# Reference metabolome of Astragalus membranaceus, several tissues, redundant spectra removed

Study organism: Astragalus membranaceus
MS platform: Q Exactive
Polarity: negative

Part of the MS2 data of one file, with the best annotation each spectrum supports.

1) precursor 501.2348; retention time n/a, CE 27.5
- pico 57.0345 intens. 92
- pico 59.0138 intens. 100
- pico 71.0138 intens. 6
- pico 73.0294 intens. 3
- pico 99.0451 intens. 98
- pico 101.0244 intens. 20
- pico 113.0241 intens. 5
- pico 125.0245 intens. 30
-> Ion C24H37O11-, likely [M-H]- of C24H38O11; structure open.
Peak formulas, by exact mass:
- 125.0245 = C6H5O3-
- 113.0241 = C5H5O3-
- 101.0244 = C4H5O3-
- 99.0451 = C5H7O2-
- 71.0138 = C3H3O2-
- 59.0138 = C2H3O2-
- 57.0345 = C3H5O-

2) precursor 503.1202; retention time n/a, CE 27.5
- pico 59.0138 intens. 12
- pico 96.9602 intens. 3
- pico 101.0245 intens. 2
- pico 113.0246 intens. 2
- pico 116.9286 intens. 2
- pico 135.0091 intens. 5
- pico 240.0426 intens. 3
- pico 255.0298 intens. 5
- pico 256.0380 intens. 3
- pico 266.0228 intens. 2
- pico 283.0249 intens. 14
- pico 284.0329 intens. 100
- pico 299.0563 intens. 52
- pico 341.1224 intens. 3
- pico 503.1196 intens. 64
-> Ion C24H23O12-, likely [M-H]- of C24H24O12; structure open. Likely class: Isoflavonoids.
Peak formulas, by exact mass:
- 503.1196 = C24H23O12- precursor
- 299.0563 = C16H11O6-
- 284.0329 = C15H8O6-•
- 59.0138 = C2H3O2-

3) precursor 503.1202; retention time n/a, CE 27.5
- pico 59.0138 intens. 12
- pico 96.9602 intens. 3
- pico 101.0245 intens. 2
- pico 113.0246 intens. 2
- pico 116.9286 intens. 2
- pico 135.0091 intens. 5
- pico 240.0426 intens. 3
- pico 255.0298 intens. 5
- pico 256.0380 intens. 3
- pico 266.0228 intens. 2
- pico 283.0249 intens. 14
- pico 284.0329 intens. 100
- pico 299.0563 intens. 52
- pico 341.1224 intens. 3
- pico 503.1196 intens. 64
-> Ion C24H23O12-, likely [M-H]- of C24H24O12; structure open. Likely class: Isoflavonoids.
Peak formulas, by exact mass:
- 503.1196 = C24H23O12- precursor
- 299.0563 = C16H11O6-
- 284.0329 = C15H8O6-•
- 59.0138 = C2H3O2-

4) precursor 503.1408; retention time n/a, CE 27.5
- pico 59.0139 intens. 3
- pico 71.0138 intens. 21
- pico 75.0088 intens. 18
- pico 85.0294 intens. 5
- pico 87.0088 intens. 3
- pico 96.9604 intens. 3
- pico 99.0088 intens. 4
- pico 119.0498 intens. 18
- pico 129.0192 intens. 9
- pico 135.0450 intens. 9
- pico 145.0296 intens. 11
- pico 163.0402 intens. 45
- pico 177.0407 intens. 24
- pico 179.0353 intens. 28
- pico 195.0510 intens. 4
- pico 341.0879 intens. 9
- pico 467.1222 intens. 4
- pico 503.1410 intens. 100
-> Ion C21H27O14-, likely [M-H]- of C21H28O14; structure open. Likely class: Organooxygen compounds.
Ranked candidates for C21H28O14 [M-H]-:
- O=C(C=Cc1ccc(OC2OC(CO)C(O)C(O)C2O)cc1)OCC(O)C(O)C(O)C(O)C(=O)O (in silico): 0.11
- other: 0.89
Peak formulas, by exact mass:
- 503.1410 = C21H27O14- precursor
- 341.0879 = C15H17O9-
- 195.0510 = C6H11O7-
- 179.0353 = C9H7O4-
- 177.0407 = C6H9O6-
- 163.0402 = C9H7O3-
- 145.0296 = C9H5O2-
- 135.0450 = C8H7O2-
- 129.0192 = C5H5O4-
- 119.0498 = C8H7O-
- 99.0088 = C4H3O3-
- 87.0088 = C3H3O3-
- 85.0294 = C4H5O2-
- 75.0088 = C2H3O3-
- 71.0138 = C3H3O2-
- 59.0139 = C2H3O2-

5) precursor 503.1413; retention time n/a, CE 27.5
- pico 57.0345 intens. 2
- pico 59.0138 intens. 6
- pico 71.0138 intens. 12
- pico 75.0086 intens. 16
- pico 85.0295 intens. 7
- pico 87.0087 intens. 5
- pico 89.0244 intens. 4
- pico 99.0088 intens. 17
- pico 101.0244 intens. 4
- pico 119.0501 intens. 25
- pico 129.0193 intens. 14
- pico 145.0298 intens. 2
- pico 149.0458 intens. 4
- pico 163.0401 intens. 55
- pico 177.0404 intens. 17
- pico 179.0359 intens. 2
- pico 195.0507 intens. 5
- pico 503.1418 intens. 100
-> Ion C21H27O14-, likely [M-H]- of C21H28O14; structure open. Likely class: Organooxygen compounds.
Ranked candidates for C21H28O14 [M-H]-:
- O=C(C=Cc1ccc(OC2OC(CO)C(O)C(O)C2O)cc1)OCC(O)C(O)C(O)C(O)C(=O)O (in silico): 0.11
- other: 0.89
Peak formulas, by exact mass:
- 503.1418 = C21H27O14- precursor
- 195.0507 = C6H11O7-
- 177.0404 = C6H9O6-
- 163.0401 = C9H7O3-
- 149.0458 = C5H9O5-
- 129.0193 = C5H5O4-
- 119.0501 = C8H7O-
- 101.0244 = C4H5O3-
- 99.0088 = C4H3O3-
- 89.0244 = C3H5O3-
- 87.0087 = C3H3O3-
- 85.0295 = C4H5O2-
- 75.0086 = C2H3O3-
- 71.0138 = C3H3O2-
- 59.0138 = C2H3O2-

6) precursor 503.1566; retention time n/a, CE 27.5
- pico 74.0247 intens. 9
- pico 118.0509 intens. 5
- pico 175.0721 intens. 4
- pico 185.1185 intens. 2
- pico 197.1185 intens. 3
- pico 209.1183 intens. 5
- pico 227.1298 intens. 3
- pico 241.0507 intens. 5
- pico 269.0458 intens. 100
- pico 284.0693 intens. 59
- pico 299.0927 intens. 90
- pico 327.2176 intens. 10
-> Ion C25H27O11-, likely [M-H]- of C25H28O11; structure open.
Ranked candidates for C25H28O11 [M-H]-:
- COc1ccc2c(c1OC)OC1c3ccc(OC4OC(COC(C)=O)C(O)C(O)C4O)cc3OCC21: 0.18
- other: 0.82
Peak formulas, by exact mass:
- 299.0927 = C17H15O5-
- 284.0693 = C16H12O5-•
- 269.0458 = C15H9O5-
- 241.0507 = C14H9O4-
- 209.1183 = C12H17O3-

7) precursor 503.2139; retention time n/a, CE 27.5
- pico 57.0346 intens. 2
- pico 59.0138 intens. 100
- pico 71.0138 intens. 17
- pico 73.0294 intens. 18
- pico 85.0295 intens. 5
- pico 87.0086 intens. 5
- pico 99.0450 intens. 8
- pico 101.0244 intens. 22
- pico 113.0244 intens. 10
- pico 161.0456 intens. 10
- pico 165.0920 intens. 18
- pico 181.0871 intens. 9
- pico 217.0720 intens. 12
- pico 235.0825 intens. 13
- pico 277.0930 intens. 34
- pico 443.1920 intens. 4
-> Ion formula C23H35O12-; adduct and structure open.
Peak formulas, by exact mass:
- 443.1920 = C21H31O10- (C2H4O2 lost)
- 277.0930 = C11H17O8-
- 235.0825 = C9H15O7-
- 217.0720 = C9H13O6-
- 181.0871 = C10H13O3-
- 165.0920 = C10H13O2-
- 161.0456 = C6H9O5-
- 113.0244 = C5H5O3-
- 101.0244 = C4H5O3-
- 99.0450 = C5H7O2-
- 87.0086 = C3H3O3-
- 85.0295 = C4H5O2-
- 73.0294 = C3H5O2-
- 71.0138 = C3H3O2-
- 59.0138 = C2H3O2-

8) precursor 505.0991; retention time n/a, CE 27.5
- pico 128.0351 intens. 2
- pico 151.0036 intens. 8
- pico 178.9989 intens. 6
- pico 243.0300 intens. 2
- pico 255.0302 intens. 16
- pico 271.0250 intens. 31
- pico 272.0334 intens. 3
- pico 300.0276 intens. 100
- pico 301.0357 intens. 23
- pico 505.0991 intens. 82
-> Putatively Quercetin-3-O-glucosyl-6''-acetate (C23H22O13, [M-H]-): CC(=O)OCC1OC(Oc2c(-c3ccc(O)c(O)c3)oc3cc(O)cc(O)c3c2=O)C(O)C(O)C1O Isomers are not excluded. Belongs to Flavonoids.
Peak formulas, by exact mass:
- 505.0991 = C23H21O13- precursor
- 301.0357 = C15H9O7-
- 300.0276 = C15H8O7-•
- 243.0300 = C13H7O5-
